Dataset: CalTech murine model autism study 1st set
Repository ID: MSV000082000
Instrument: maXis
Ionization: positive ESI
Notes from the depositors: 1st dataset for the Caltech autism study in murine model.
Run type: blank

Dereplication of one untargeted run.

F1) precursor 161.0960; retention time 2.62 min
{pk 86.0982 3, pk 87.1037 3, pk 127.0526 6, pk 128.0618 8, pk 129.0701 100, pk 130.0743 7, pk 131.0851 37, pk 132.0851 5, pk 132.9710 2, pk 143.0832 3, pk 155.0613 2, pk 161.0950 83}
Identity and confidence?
Ion formula C11H13O+; adduct and structure open. (p = 0.97).
Peak formulas, by exact mass: 127.0526 = C10H7+; 129.0701 = C10H9+; 131.0851 = C10H11+; 161.0950 = precursor

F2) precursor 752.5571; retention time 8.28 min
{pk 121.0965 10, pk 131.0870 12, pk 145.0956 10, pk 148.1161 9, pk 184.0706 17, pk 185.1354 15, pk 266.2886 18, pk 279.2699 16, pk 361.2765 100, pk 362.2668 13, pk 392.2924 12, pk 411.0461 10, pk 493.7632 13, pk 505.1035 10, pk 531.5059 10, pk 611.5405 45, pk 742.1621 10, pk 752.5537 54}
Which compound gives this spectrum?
Ion formula C43H79NO7P+; adduct and structure open. Likely class: Glycerophospholipids. (p = 0.99).
Peak formulas, by exact mass: 361.2765 = C26H35N+•; 362.2668 = C22H36NO3+; 611.5405 = C41H71O3+; 752.5537 = precursor

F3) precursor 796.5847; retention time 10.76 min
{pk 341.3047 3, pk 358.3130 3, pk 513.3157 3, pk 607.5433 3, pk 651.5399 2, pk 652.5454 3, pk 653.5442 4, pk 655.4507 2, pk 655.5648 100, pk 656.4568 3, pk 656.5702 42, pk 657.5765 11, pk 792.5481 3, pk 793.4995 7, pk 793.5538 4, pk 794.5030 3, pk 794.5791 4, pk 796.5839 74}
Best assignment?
phosphatidylethanolamine; PE 40:4; C45H82NO8P; [M+H]+.
Peak formulas, by exact mass: 655.5648 = C43H75O4+

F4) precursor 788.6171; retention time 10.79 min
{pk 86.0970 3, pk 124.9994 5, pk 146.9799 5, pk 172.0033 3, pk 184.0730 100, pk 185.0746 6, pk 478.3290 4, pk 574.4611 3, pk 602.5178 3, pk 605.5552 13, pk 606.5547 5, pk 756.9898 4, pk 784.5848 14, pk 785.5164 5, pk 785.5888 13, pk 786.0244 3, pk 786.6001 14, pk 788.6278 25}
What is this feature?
Likely formula C44H86NO8P ([M+H]+, ion C44H87NO8P+). Likely class: Glycerophospholipids. (p = 0.92).
Peak formulas, by exact mass: 124.9994 = C2H6O4P+; 184.0730 = C5H15NO4P+; 478.3290 = C24H49NO6P+; 605.5552 = C42H71NO+•

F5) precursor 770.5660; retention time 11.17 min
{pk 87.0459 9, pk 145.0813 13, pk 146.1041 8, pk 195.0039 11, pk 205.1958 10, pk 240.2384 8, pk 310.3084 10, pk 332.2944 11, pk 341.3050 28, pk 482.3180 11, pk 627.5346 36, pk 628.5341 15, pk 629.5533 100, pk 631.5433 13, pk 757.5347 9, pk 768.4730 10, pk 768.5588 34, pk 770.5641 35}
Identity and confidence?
Level 3: PE 38:3 | C43H80NO8P | [M+H]+.
Peak formulas, by exact mass: 195.0039 = C5H8O6P+; 205.1958 = C15H25+; 310.3084 = C20H40NO+; 332.2944 = C22H38NO+; 341.3050 = C21H41O3+; 627.5346 = C41H71O4+; 770.5641 = precursor

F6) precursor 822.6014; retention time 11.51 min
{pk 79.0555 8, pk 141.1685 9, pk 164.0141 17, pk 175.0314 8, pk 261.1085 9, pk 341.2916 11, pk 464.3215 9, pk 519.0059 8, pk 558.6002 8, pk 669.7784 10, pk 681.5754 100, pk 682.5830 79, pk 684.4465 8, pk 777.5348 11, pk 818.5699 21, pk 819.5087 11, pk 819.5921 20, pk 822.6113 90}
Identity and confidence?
phosphatidylethanolamine; PE 42:5; C47H84NO8P; [M+H]+.
Peak formulas, by exact mass: 261.1085 = C8H22O7P+; 682.5830 = C41H81NO4P+; 777.5348 = C45H78O8P+

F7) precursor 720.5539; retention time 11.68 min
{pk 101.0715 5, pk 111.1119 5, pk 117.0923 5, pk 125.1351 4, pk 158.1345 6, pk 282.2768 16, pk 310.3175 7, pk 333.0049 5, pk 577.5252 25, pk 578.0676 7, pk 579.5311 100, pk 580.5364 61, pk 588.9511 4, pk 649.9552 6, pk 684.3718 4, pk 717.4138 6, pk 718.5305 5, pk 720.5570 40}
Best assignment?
Level 3: PE 34:0 | C39H78NO8P | [M+H]+. Only the total of carbons and double bonds is known.
Peak formulas, by exact mass: 282.2768 = C18H36NO+; 579.5311 = C37H71O4+; 720.5570 = precursor

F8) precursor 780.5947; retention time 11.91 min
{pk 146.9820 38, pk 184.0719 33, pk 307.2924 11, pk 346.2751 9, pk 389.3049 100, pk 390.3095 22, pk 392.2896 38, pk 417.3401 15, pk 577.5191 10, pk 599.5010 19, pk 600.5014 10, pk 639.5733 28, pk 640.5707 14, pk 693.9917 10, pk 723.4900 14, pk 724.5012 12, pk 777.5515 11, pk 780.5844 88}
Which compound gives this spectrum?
Ion formula C45H83NO7P+; adduct and structure open. Likely class: Glycerophospholipids. (p = 0.99).
Peak formulas, by exact mass: 184.0719 = C5H15NO4P+; 346.2751 = C22H36NO2+; 389.3049 = C25H41O3+; 392.2896 = C20H43NO4P+; 417.3401 = C30H43N+•; 577.5191 = C37H69O4+; 599.5010 = C39H67O4+; 639.5733 = C43H75O3+; 780.5844 = precursor

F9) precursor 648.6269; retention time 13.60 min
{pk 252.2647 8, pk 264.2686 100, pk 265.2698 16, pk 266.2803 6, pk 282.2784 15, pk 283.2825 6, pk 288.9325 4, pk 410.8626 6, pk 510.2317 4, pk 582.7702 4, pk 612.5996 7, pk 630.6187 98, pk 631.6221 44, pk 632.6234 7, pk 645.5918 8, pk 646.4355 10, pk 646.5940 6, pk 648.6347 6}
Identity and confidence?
ceramide; Cer 18:1;O2/24:1; C42H81NO3; [M+H]+.
Peak formulas, by exact mass: 264.2686 = C18H34N+; 282.2784 = C18H36NO+; 630.6187 = C42H80NO2+
